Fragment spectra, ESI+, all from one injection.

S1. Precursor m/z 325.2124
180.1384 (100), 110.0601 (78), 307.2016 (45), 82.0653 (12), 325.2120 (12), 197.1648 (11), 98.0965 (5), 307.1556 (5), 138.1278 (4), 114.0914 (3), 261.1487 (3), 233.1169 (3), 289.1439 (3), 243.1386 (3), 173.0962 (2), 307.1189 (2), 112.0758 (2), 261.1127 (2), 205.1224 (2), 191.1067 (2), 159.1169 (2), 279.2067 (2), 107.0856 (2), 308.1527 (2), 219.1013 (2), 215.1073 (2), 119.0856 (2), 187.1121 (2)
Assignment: Composition C17H29N2O4+; not identified further. Confidence 0.99. RT = 5.4 min.
Fragment ions: 325.2120 C17H29N2O4+ precursor; 307.2016 C17H27N2O3+ loss of H2O; 197.1648 C11H21N2O+; 180.1384 C11H18NO+; 110.0601 C6H8NO+; 98.0965 C6H12N+; 82.0653 C5H8N+

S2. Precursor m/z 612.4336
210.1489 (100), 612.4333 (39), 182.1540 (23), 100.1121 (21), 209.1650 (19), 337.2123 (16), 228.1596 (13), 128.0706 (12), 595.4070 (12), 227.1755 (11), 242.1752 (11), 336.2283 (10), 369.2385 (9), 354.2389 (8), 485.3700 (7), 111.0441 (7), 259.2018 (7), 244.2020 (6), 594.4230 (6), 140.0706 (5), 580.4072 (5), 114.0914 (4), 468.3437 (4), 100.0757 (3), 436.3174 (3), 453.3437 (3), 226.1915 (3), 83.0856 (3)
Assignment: Likely formula C31H57N5O7 ([M+H]+, ion C31H58N5O7+). Likely class: Fatty Acyls. Confidence 0.98. RT = 5.5 min.
Fragment ions: 612.4333 C31H58N5O7+ precursor; 595.4070 C31H55N4O7+ loss of NH3; 594.4230 C31H56N5O6+ loss of H2O; 580.4072 C30H54N5O6+ loss of CH4O; 485.3700 C25H49N4O5+; 369.2385 C19H33N2O5+; 354.2389 C18H32N3O4+; 337.2123 C18H29N2O4+; 336.2283 C18H30N3O3+; 259.2018 C13H27N2O3+; 244.2020 C12H26N3O2+; 242.1752 C13H24NO3+; 228.1596 C12H22NO3+; 227.1755 C12H23N2O2+; 210.1489 C12H20NO2+; 209.1650 C12H21N2O+; 182.1540 C11H20NO+; 140.0706 C7H10NO2+; 128.0706 C6H10NO2+; 114.0914 C6H12NO+; 111.0441 C6H7O2+; 100.1121 C6H14N+

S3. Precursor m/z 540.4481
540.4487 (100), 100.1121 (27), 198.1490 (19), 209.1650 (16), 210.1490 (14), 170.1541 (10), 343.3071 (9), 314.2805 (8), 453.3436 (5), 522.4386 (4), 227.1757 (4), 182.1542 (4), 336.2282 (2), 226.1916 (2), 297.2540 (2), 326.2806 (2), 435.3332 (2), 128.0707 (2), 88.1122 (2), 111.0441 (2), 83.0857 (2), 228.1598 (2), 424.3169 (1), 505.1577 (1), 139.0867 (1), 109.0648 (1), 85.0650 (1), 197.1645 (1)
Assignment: Likely formula C29H57N5O4 ([M+H]+, ion C29H58N5O4+). Confidence 0.95. RT = 5.4 min.
Fragment ions: 540.4487 C29H58N5O4+ precursor; 522.4386 C29H56N5O3+ loss of H2O; 453.3436 C24H45N4O4+ loss of C5H13N; 424.3169 C23H42N3O4+; 343.3071 C18H39N4O2+; 326.2806 C18H36N3O2+; 314.2805 C17H36N3O2+; 297.2540 C17H33N2O2+; 228.1598 C12H22NO3+; 227.1757 C12H23N2O2+; 226.1916 C12H24N3O+; 210.1490 C12H20NO2+; 209.1650 C12H21N2O+; 198.1490 C11H20NO2+; 182.1542 C11H20NO+; 170.1541 C10H20NO+; 139.0867 C7H11N2O+; 128.0707 C6H10NO2+; 111.0441 C6H7O2+; 100.1121 C6H14N+; 88.1122 C5H14N+; 83.0857 C6H11+

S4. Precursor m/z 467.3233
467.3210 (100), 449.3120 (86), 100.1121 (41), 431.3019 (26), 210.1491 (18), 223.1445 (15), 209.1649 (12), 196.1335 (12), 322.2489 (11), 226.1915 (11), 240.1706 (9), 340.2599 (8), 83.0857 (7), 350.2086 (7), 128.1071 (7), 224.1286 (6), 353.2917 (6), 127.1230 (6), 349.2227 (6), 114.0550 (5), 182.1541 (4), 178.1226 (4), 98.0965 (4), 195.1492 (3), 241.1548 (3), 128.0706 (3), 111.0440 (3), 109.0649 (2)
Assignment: Likely formula C24H42N4O5 ([M+H]+, ion C24H43N4O5+). Confidence 0.91. RT = 5.1 min.
Fragment ions: 467.3210 C24H43N4O5+ precursor; 449.3120 C24H41N4O4+ loss of H2O; 431.3019 C24H39N4O3+ loss of 2 H2O; 353.2917 C19H37N4O2+; 350.2086 C18H28N3O4+; 349.2227 C18H29N4O3+; 340.2599 C18H34N3O3+; 322.2489 C18H32N3O2+; 240.1706 C12H22N3O2+; 226.1915 C12H24N3O+; 224.1286 C12H18NO3+; 223.1445 C12H19N2O2+; 210.1491 C12H20NO2+; 209.1649 C12H21N2O+; 196.1335 C11H18NO2+; 182.1541 C11H20NO+; 178.1226 C11H16NO+; 128.1071 C7H14NO+; 127.1230 C7H15N2+; 114.0550 C5H8NO2+; 100.1121 C6H14N+; 98.0965 C6H12N+; 83.0857 C6H11+

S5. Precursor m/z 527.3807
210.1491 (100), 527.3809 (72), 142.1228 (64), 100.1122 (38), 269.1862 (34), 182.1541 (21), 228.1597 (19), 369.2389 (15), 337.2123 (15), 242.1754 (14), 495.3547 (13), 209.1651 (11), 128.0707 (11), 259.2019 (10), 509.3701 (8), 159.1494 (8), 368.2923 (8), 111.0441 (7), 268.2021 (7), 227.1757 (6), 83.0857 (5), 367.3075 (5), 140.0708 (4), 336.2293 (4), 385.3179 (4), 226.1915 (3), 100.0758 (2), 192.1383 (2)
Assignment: Likely formula C27H50N4O6 ([M+H]+, ion C27H51N4O6+). Likely class: Fatty Acyls. Confidence 0.99. RT = 5.7 min.
Fragment ions: 527.3809 C27H51N4O6+ precursor; 509.3701 C27H49N4O5+ loss of H2O; 495.3547 C26H47N4O5+ loss of CH4O; 369.2389 C19H33N2O5+; 367.3075 C20H39N4O2+; 337.2123 C18H29N2O4+; 269.1862 C14H25N2O3+; 268.2021 C14H26N3O2+; 259.2019 C13H27N2O3+; 242.1754 C13H24NO3+; 228.1597 C12H22NO3+; 227.1757 C12H23N2O2+; 210.1491 C12H20NO2+; 209.1651 C12H21N2O+; 182.1541 C11H20NO+; 159.1494 C8H19N2O+; 142.1228 C8H16NO+; 128.0707 C6H10NO2+; 111.0441 C6H7O2+; 100.1122 C6H14N+; 83.0857 C6H11+
Candidates for C27H50N4O6 [M+H]+, with the chance of each: COC(=O)CCCCC(=O)NCCCCCCNC(=O)CCCCC(=O)NCCCCCCNC(C)=O (in silico): 0.13; other: 0.87

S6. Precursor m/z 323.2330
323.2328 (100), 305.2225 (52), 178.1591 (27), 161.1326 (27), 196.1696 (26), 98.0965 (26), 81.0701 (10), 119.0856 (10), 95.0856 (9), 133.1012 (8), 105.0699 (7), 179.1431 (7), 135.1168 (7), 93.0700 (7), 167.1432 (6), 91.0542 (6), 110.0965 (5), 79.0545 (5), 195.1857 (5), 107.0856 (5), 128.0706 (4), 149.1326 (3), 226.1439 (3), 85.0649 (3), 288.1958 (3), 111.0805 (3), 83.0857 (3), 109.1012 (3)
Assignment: Best ion formula, uncertain: C18H31N2O3+. Confidence 0.67. RT = 5.4 min.
Fragment ions: 323.2328 C18H31N2O3+ precursor; 305.2225 C18H29N2O2+ loss of H2O; 288.1958 C18H26NO2+ loss of H2O + NH3; 226.1439 C12H20NO3+ loss of C6H11N; 196.1696 C12H22NO+; 195.1857 C12H23N2+; 179.1431 C12H19O+; 178.1591 C12H20N+; 167.1432 C11H19O+; 161.1326 C12H17+; 149.1326 C11H17+; 135.1168 C10H15+; 133.1012 C10H13+; 128.0706 C6H10NO2+; 119.0856 C9H11+; 111.0805 C7H11O+; 110.0965 C7H12N+; 109.1012 C8H13+; 107.0856 C8H11+; 105.0699 C8H9+; 98.0965 C6H12N+; 95.0856 C7H11+; 93.0700 C7H9+; 91.0542 C7H7+; 85.0649 C5H9O+; 83.0857 C6H11+; 81.0701 C6H9+; 79.0545 C6H7+

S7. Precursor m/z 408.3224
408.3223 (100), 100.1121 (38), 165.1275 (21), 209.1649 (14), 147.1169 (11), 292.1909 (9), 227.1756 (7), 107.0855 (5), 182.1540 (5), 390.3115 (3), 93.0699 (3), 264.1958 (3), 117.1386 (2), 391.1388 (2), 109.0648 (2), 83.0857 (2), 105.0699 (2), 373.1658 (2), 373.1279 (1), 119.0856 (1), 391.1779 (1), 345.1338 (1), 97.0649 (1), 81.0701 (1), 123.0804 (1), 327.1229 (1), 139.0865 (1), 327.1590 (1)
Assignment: Likely formula C23H41N3O3 ([M+H]+, ion C23H42N3O3+). Confidence 0.83. RT = 5.1 min.
Fragment ions: 408.3223 C23H42N3O3+ precursor; 390.3115 C23H40N3O2+ loss of H2O; 292.1909 C17H26NO3+; 264.1958 C16H26NO2+; 227.1756 C12H23N2O2+; 209.1649 C12H21N2O+; 182.1540 C11H20NO+; 165.1275 C11H17O+; 147.1169 C11H15+; 117.1386 C6H17N2+; 109.0648 C7H9O+; 107.0855 C8H11+; 105.0699 C8H9+; 100.1121 C6H14N+; 93.0699 C7H9+; 83.0857 C6H11+

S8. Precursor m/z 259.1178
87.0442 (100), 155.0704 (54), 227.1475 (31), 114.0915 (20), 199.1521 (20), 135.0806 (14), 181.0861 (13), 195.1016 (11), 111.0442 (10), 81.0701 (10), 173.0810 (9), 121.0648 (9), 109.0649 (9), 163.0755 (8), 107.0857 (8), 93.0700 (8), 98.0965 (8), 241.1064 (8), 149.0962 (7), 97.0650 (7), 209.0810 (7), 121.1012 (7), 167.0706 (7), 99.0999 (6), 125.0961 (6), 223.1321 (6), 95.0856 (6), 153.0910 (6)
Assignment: Likely formula C12H18O6 ([M+H]+, ion C12H19O6+). Confidence 0.96. RT = 5.1 min.
Fragment ions: 241.1064 C12H17O5+ loss of H2O; 209.0810 C11H13O4+ loss of CH6O2; 195.1016 C11H15O3+ loss of CH2O2 + H2O; 181.0861 C10H13O3+ loss of C2H6O3; 173.0810 C8H13O4+ loss of C4H6O2; 167.0706 C9H11O3+ loss of C3H8O3; 163.0755 C10H11O2+ loss of C2H8O4; 155.0704 C8H11O3+; 153.0910 C9H13O2+; 149.0962 C10H13O+; 135.0806 C9H11O+; 125.0961 C8H13O+; 121.1012 C9H13+; 121.0648 C8H9O+; 111.0442 C6H7O2+; 109.0649 C7H9O+; 107.0857 C8H11+; 97.0650 C6H9O+; 95.0856 C7H11+; 93.0700 C7H9+; 87.0442 C4H7O2+; 81.0701 C6H9+

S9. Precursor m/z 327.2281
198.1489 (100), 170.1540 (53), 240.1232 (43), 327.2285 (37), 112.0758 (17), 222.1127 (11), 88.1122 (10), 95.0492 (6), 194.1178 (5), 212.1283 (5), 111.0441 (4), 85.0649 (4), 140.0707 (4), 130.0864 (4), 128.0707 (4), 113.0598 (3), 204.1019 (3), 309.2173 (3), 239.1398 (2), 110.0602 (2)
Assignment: Composition C17H31N2O4+; not identified further. Confidence 0.99. RT = 5.8 min.
Fragment ions: 327.2285 C17H31N2O4+ precursor; 240.1232 C12H18NO4+ loss of C5H13N; 212.1283 C11H18NO3+; 198.1489 C11H20NO2+; 194.1178 C11H16NO2+; 170.1540 C10H20NO+; 140.0707 C7H10NO2+; 130.0864 C6H12NO2+; 112.0758 C6H10NO+; 111.0441 C6H7O2+; 95.0492 C6H7O+; 88.1122 C5H14N+; 85.0649 C5H9O+

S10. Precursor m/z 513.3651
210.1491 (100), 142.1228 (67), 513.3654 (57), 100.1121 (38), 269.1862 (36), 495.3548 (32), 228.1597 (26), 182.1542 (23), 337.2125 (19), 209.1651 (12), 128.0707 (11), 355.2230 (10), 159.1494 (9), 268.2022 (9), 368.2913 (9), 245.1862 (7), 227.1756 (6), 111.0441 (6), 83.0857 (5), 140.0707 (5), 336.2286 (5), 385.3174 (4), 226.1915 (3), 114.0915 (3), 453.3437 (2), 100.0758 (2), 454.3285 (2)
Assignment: Likely formula C26H48N4O6 ([M+H]+, ion C26H49N4O6+). Likely class: Fatty Acyls. Confidence 0.99. RT = 5.0 min.
Fragment ions: 513.3654 C26H49N4O6+ precursor; 495.3548 C26H47N4O5+ loss of H2O; 368.2913 C20H38N3O3+; 355.2230 C18H31N2O5+; 337.2125 C18H29N2O4+; 336.2286 C18H30N3O3+; 269.1862 C14H25N2O3+; 268.2022 C14H26N3O2+; 245.1862 C12H25N2O3+; 228.1597 C12H22NO3+; 227.1756 C12H23N2O2+; 210.1491 C12H20NO2+; 209.1651 C12H21N2O+; 182.1542 C11H20NO+; 159.1494 C8H19N2O+; 142.1228 C8H16NO+; 140.0707 C7H10NO2+; 128.0707 C6H10NO2+; 111.0441 C6H7O2+; 100.1121 C6H14N+; 83.0857 C6H11+

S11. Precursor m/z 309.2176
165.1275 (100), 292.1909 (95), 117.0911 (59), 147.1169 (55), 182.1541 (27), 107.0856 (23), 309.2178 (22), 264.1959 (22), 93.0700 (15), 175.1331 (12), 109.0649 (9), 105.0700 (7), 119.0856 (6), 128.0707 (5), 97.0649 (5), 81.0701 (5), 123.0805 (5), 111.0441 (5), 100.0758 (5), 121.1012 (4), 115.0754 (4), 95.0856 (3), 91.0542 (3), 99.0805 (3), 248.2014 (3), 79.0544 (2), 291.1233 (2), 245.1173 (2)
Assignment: Composition C17H29N2O3+; not identified further. Confidence 0.97. RT = 5.5 min.
Fragment ions: 309.2178 C17H29N2O3+ precursor; 292.1909 C17H26NO3+ loss of NH3; 264.1959 C16H26NO2+ loss of CH3NO; 182.1541 C11H20NO+; 175.1331 C9H19O3+; 165.1275 C11H17O+; 147.1169 C11H15+; 128.0707 C6H10NO2+; 123.0805 C8H11O+; 119.0856 C9H11+; 117.0911 C6H13O2+; 111.0441 C6H7O2+; 109.0649 C7H9O+; 107.0856 C8H11+; 105.0700 C8H9+; 100.0758 C5H10NO+; 97.0649 C6H9O+; 93.0700 C7H9+; 81.0701 C6H9+

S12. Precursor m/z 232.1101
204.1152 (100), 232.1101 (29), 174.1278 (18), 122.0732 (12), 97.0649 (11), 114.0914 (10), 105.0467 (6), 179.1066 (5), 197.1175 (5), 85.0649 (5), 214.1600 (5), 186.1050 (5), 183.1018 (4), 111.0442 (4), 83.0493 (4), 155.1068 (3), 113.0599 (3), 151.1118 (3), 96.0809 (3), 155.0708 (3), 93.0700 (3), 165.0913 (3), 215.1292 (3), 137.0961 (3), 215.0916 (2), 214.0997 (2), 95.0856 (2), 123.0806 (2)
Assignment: Composition C11H19ClNO2+; not identified further. Confidence 0.91. RT = 4.9 min.
Fragment ions: 232.1101 C11H19ClNO2+ precursor; 204.1152 C10H19ClNO+ loss of CO; 186.1050 C10H17ClN+ loss of CH2O2; 122.0732 C5H13ClN+; 114.0914 C6H12NO+; 105.0467 C5H10Cl+; 97.0649 C6H9O+; 85.0649 C5H9O+

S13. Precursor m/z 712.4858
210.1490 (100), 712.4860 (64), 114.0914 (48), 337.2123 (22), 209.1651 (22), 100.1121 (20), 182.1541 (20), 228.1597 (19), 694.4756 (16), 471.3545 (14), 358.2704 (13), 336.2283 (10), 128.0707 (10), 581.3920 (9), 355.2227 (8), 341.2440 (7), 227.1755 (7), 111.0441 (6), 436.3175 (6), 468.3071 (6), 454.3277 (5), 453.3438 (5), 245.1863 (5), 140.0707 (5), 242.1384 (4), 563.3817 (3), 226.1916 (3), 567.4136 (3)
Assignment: Likely formula C36H65N5O9 ([M+H]+, ion C36H66N5O9+). Likely class: Fatty Acyls. Confidence 0.98. RT = 5.6 min.
Fragment ions: 712.4860 C36H66N5O9+ precursor; 694.4756 C36H64N5O8+ loss of H2O; 581.3920 C30H53N4O7+; 471.3545 C24H47N4O5+; 468.3071 C24H42N3O6+; 454.3277 C24H44N3O5+; 436.3175 C24H42N3O4+; 358.2704 C18H36N3O4+; 355.2227 C18H31N2O5+; 341.2440 C18H33N2O4+; 337.2123 C18H29N2O4+; 336.2283 C18H30N3O3+; 245.1863 C12H25N2O3+; 228.1597 C12H22NO3+; 227.1755 C12H23N2O2+; 210.1490 C12H20NO2+; 209.1651 C12H21N2O+; 182.1541 C11H20NO+; 140.0707 C7H10NO2+; 128.0707 C6H10NO2+; 114.0914 C6H12NO+; 111.0441 C6H7O2+; 100.1121 C6H14N+
Candidates for C36H65N5O9 [M+H]+, with the chance of each: O=C(O)CCCCCNC(=O)CCCCCNC(=O)CCCCCNC(=O)CCCCCNC(=O)CCCCCNC(=O)CCCCC(=O)O: 0.44; other: 0.56

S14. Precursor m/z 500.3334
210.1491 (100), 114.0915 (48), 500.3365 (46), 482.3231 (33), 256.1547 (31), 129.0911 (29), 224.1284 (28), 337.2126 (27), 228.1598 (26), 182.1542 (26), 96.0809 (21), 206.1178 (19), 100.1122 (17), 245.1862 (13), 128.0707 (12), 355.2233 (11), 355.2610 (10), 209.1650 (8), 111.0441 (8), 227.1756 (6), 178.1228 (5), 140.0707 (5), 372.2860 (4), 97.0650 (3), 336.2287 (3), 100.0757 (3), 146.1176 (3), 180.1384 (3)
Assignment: Likely formula C25H45N3O7 ([M+H]+, ion C25H46N3O7+). Confidence 0.98. RT = 5.9 min.
Fragment ions: 500.3365 C25H46N3O7+ precursor; 482.3231 C25H44N3O6+ loss of H2O; 372.2860 C19H38N3O4+; 355.2233 C18H31N2O5+; 337.2126 C18H29N2O4+; 256.1547 C13H22NO4+; 245.1862 C12H25N2O3+; 228.1598 C12H22NO3+; 227.1756 C12H23N2O2+; 224.1284 C12H18NO3+; 210.1491 C12H20NO2+; 209.1650 C12H21N2O+; 206.1178 C12H16NO2+; 182.1542 C11H20NO+; 178.1228 C11H16NO+; 140.0707 C7H10NO2+; 129.0911 C7H13O2+; 128.0707 C6H10NO2+; 114.0915 C6H12NO+; 111.0441 C6H7O2+; 100.1122 C6H14N+; 96.0809 C6H10N+

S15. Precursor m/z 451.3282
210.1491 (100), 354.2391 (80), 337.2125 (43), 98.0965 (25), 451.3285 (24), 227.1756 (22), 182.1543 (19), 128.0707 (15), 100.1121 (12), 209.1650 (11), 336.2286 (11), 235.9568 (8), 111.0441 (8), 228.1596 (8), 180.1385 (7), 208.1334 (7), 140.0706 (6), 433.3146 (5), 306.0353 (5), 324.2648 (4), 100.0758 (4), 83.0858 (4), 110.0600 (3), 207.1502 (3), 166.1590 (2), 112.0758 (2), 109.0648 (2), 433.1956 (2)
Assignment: Composition C24H43N4O4+; not identified further. Likely class: Lactams. Confidence 0.98. RT = 5.5 min.
Fragment ions: 451.3285 C24H43N4O4+ precursor; 354.2391 C18H32N3O4+ loss of C6H11N; 337.2125 C18H29N2O4+; 336.2286 C18H30N3O3+; 324.2648 C18H34N3O2+; 228.1596 C12H22NO3+; 227.1756 C12H23N2O2+; 210.1491 C12H20NO2+; 209.1650 C12H21N2O+; 208.1334 C12H18NO2+; 182.1543 C11H20NO+; 180.1385 C11H18NO+; 140.0706 C7H10NO2+; 128.0707 C6H10NO2+; 111.0441 C6H7O2+; 100.1121 C6H14N+; 98.0965 C6H12N+

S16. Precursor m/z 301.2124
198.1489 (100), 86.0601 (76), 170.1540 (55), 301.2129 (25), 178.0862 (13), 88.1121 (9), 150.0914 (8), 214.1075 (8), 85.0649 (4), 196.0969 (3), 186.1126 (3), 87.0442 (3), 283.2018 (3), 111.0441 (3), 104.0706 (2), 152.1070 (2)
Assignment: Likely formula C15H28N2O4 ([M+H]+, ion C15H29N2O4+). Likely class: Carboxylic acids and derivatives. Confidence 1.00. RT = 5.4 min.
Fragment ions: 301.2129 C15H29N2O4+ precursor; 214.1075 C10H16NO4+ loss of C5H13N; 198.1489 C11H20NO2+; 170.1540 C10H20NO+; 150.0914 C9H12NO+; 88.1121 C5H14N+; 86.0601 C4H8NO+; 85.0649 C5H9O+
Candidates for C15H28N2O4 [M+H]+, with the chance of each: CCCCCNC(=O)CCCCC(=O)NCCCC(=O)O (in silico): 0.13; other: 0.87

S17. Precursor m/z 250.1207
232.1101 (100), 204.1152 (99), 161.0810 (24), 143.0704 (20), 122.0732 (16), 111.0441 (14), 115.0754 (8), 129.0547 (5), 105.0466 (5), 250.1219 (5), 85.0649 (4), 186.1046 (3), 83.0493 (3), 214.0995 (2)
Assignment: Likely formula C11H20ClNO3 ([M+H]+, ion C11H21ClNO3+). Likely class: Fatty Acyls. Confidence 0.95. RT = 5.8 min.
Fragment ions: 250.1219 C11H21ClNO3+ precursor; 232.1101 C11H19ClNO2+ loss of H2O; 204.1152 C10H19ClNO+ loss of CH2O2; 143.0704 C7H11O3+; 129.0547 C6H9O3+; 122.0732 C5H13ClN+; 115.0754 C6H11O2+; 111.0441 C6H7O2+; 105.0466 C5H10Cl+
Candidates for C11H20ClNO3 [M+H]+, with the chance of each: O=C(O)CCCCC(=O)NCCCCCCl (in silico): 0.21; other: 0.79

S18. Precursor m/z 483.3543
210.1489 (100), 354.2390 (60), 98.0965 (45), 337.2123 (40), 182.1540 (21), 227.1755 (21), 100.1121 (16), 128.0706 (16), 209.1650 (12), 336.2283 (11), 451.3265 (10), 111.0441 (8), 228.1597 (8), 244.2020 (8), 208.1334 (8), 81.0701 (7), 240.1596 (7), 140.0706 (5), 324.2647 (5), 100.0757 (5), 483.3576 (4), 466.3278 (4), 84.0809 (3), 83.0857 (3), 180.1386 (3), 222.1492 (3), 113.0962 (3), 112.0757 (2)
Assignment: Likely formula C25H46N4O5 ([M+H]+, ion C25H47N4O5+). Confidence 0.88. RT = 5.4 min.
Fragment ions: 483.3576 C25H47N4O5+ precursor; 354.2390 C18H32N3O4+; 337.2123 C18H29N2O4+; 336.2283 C18H30N3O3+; 324.2647 C18H34N3O2+; 244.2020 C12H26N3O2+; 240.1596 C13H22NO3+; 228.1597 C12H22NO3+; 227.1755 C12H23N2O2+; 210.1489 C12H20NO2+; 209.1650 C12H21N2O+; 208.1334 C12H18NO2+; 182.1540 C11H20NO+; 140.0706 C7H10NO2+; 128.0706 C6H10NO2+; 111.0441 C6H7O2+; 100.1121 C6H14N+; 100.0757 C5H10NO+; 98.0965 C6H12N+; 81.0701 C6H9+

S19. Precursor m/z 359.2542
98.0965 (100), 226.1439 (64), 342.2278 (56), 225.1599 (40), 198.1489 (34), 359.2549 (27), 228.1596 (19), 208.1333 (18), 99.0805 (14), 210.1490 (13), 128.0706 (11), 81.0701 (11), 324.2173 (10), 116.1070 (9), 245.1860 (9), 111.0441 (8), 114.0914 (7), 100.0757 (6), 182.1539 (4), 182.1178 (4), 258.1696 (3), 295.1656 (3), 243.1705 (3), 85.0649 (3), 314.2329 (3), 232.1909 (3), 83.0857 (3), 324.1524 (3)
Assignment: Likely formula C18H34N2O5 ([M+H]+, ion C18H35N2O5+). Confidence 0.85. RT = 5.1 min.
Fragment ions: 359.2549 C18H35N2O5+ precursor; 342.2278 C18H32NO5+ loss of NH3; 324.2173 C18H30NO4+ loss of H2O + NH3; 245.1860 C12H25N2O3+; 228.1596 C12H22NO3+; 226.1439 C12H20NO3+; 225.1599 C12H21N2O2+; 210.1490 C12H20NO2+; 198.1489 C11H20NO2+; 128.0706 C6H10NO2+; 116.1070 C6H14NO+; 114.0914 C6H12NO+; 111.0441 C6H7O2+; 100.0757 C5H10NO+; 99.0805 C6H11O+; 98.0965 C6H12N+; 81.0701 C6H9+

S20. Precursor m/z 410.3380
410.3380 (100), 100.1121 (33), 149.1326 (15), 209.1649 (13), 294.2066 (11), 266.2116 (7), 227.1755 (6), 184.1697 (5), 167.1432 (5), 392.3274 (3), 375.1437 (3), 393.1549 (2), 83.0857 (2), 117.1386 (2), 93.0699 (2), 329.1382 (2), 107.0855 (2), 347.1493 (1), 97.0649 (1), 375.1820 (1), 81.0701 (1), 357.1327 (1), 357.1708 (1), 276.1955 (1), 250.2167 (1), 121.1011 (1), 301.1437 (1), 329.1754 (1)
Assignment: Best ion formula, uncertain: C23H44N3O3+. Confidence 0.75. RT = 5.6 min.
Fragment ions: 410.3380 C23H44N3O3+ precursor; 392.3274 C23H42N3O2+ loss of H2O; 294.2066 C17H28NO3+; 266.2116 C16H28NO2+; 227.1755 C12H23N2O2+; 209.1649 C12H21N2O+; 184.1697 C11H22NO+; 167.1432 C11H19O+; 149.1326 C11H17+; 117.1386 C6H17N2+; 107.0855 C8H11+; 100.1121 C6H14N+; 97.0649 C6H9O+; 93.0699 C7H9+; 83.0857 C6H11+

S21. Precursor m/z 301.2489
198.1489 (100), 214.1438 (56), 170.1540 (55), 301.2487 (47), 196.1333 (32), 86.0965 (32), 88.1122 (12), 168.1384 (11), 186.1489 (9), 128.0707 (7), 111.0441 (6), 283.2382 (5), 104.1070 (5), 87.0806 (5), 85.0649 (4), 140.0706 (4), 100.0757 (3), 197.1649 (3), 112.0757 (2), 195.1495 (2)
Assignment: Likely formula C16H32N2O3 ([M+H]+, ion C16H33N2O3+). Likely class: Fatty Acyls. Confidence 0.99. RT = 5.7 min.
Fragment ions: 301.2487 C16H33N2O3+ precursor; 283.2382 C16H31N2O2+ loss of H2O; 214.1438 C11H20NO3+ loss of C5H13N; 198.1489 C11H20NO2+; 186.1489 C10H20NO2+; 170.1540 C10H20NO+; 168.1384 C10H18NO+; 128.0707 C6H10NO2+; 111.0441 C6H7O2+; 104.1070 C5H14NO+; 88.1122 C5H14N+; 87.0806 C5H11O+; 86.0965 C5H12N+; 85.0649 C5H9O+
Candidates for C16H32N2O3 [M+H]+, with the chance of each: CCCCCNC(=O)CCCCC(=O)NCCCCCO (in silico): 0.18; other: 0.82

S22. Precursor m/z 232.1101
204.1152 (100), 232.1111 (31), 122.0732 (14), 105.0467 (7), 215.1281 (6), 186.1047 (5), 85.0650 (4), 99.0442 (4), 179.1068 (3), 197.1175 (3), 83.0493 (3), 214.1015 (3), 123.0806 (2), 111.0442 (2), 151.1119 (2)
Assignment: Composition C11H19ClNO2+; not identified further. Confidence 0.91. RT = 5.7 min.
Fragment ions: 232.1111 C11H19ClNO2+ precursor; 204.1152 C10H19ClNO+ loss of CO; 186.1047 C10H17ClN+ loss of CH2O2; 122.0732 C5H13ClN+; 105.0467 C5H10Cl+; 85.0650 C5H9O+

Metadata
Source given for the study: environmental samples
Instrument: Q Exactive
Study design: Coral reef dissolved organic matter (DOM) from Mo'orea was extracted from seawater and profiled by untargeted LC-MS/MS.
Setting: coral reef, Mo'orea
Material: seawater DOM (PPL extract)
Method: Q Exactive LC-MS/MS, PPL extract
Data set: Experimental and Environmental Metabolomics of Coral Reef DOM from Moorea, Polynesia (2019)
